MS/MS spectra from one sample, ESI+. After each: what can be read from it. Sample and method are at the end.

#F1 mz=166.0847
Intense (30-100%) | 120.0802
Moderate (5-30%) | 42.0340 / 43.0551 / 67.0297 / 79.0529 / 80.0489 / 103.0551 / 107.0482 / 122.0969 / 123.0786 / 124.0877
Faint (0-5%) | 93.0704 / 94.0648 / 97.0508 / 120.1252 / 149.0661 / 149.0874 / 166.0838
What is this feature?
Tentative: Phenylalanine (C9H11NO2, [M+H]+), NC(Cc1ccccc1)C(=O)O, or a close isomer. Elutes at 18.1 min.
Assigned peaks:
120.0802 C8H10N+ (CH2O2 lost)
107.0482 C7H7O+ (C2H5NO lost)
103.0551 C8H7+ (CH5NO2 lost)
93.0704 C7H9+ (C2H3NO2 lost)

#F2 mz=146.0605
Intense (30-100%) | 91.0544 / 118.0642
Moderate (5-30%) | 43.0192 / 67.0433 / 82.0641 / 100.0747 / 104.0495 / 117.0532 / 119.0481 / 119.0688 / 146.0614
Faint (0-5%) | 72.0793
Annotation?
The ion is C9H8NO+. Elutes at 18.1 min.
Assigned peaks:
146.0614 C9H8NO+ precursor
119.0481 C8H7O+ (HCN lost)
118.0642 C8H8N+ (CO lost)
104.0495 C7H6N+ (C2H2O lost)
91.0544 C7H7+ (C2HNO lost)

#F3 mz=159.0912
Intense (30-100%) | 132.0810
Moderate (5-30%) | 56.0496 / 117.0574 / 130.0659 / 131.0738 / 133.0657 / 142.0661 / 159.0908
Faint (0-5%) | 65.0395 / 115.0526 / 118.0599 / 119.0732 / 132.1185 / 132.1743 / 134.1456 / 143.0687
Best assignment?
Likely formula C10H10N2 ([M+H]+, ion C10H11N2+). Elutes at 17.6 min.
Assigned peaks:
159.0908 C10H11N2+ precursor
142.0661 C10H8N+ (NH3 lost)
132.0810 C9H10N+ (HCN lost)
131.0738 C9H9N+•
130.0659 C9H8N+ (CH3N lost)
117.0574 C8H7N+•
56.0496 C3H6N+
Ranked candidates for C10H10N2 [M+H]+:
1,2,3,4-tetrahydropyrrolo[2,3-b]indole, c1ccc2c3c([nH]c2c1)NCC3 0.15
not listed 0.85

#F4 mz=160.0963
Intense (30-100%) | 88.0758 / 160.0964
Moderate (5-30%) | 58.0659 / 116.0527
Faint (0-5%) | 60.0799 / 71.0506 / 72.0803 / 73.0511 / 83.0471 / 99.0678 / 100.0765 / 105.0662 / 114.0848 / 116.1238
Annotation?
The ion is C7H14NO3+. Elutes at 16.7 min.
Assigned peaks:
160.0964 C7H14NO3+ precursor
100.0765 C5H10NO+ (C2H4O2 lost)
88.0758 C4H10NO+ (C3H4O2 lost)
60.0799 C3H10N+
58.0659 C3H8N+
Ranked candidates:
4-hydroxy-1,1-dimethyl-3-pyrrolidin-1-iumcarboxylic acid, C[N+]1(C)CC(O)C(C(=O)O)C1 as [M]+ 0.13
Betonicine, C[N+]1(C)CC(O)CC1C(=O)[O-] as [M]+ 0.03
not listed 0.84

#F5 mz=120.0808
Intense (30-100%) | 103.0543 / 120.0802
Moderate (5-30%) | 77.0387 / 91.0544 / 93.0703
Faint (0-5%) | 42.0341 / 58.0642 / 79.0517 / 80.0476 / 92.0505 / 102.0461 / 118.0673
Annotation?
The ion is C8H10N+. Elutes at 17.8 min.
Assigned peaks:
120.0802 C8H10N+ precursor
103.0543 C8H7+ (NH3 lost)
93.0703 C7H9+ (HCN lost)
91.0544 C7H7+ (CH3N lost)
77.0387 C6H5+ (C2H5N lost)

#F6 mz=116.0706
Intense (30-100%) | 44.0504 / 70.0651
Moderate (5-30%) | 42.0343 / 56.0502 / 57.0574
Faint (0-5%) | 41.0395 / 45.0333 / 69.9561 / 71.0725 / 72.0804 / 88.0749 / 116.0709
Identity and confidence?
The ion is C5H10NO2+. Elutes at 16.8 min.
Assigned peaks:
116.0709 C5H10NO2+ precursor
88.0749 C4H10NO+ (CO lost)
70.0651 C4H8N+ (CH2O2 lost)
56.0502 C3H6N+ (C2H4O2 lost)
44.0504 C2H6N+ (C3H4O2 lost)
42.0343 C2H4N+ (C3H6O2 lost)
41.0395 C3H5+ (C2H5NO2 lost)

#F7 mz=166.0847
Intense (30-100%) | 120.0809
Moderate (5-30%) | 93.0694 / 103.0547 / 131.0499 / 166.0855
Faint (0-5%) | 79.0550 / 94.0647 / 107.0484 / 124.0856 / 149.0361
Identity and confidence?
Putatively Phenylalanine (C9H11NO2, [M+H]+): OC(=O)C(N)Cc1ccccc1. Compound class: Organic acids and derivatives > Carboxylic acids and derivatives. Elutes at 17.6 min.
Assigned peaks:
166.0855 C9H12NO2+ precursor
131.0499 C9H7O+ (H2O + NH3 lost)
120.0809 C8H10N+ (CH2O2 lost)
107.0484 C7H7O+ (C2H5NO lost)
103.0547 C8H7+ (CH5NO2 lost)
93.0694 C7H9+ (C2H3NO2 lost)
79.0550 C6H7+ (C3H5NO2 lost)

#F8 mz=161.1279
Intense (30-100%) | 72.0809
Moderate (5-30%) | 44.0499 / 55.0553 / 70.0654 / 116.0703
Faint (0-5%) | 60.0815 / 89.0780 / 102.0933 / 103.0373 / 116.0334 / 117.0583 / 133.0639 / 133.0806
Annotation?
The ion is C7H17N2O2+. Elutes at 17.0 min.
Assigned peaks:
116.0703 C5H10NO2+ (C2H7N lost)
72.0809 C4H10N+ (C3H7NO2 lost)
70.0654 C4H8N+ (C3H9NO2 lost)
55.0553 C4H7+
44.0499 C2H6N+

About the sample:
Source: Homo sapiens
Mass spectrometer: 6545 Q-TOF LC/MS
Study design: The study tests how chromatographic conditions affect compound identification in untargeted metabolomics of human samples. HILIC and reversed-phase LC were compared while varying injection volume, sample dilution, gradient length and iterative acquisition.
Dose: 20 uL injection
Project: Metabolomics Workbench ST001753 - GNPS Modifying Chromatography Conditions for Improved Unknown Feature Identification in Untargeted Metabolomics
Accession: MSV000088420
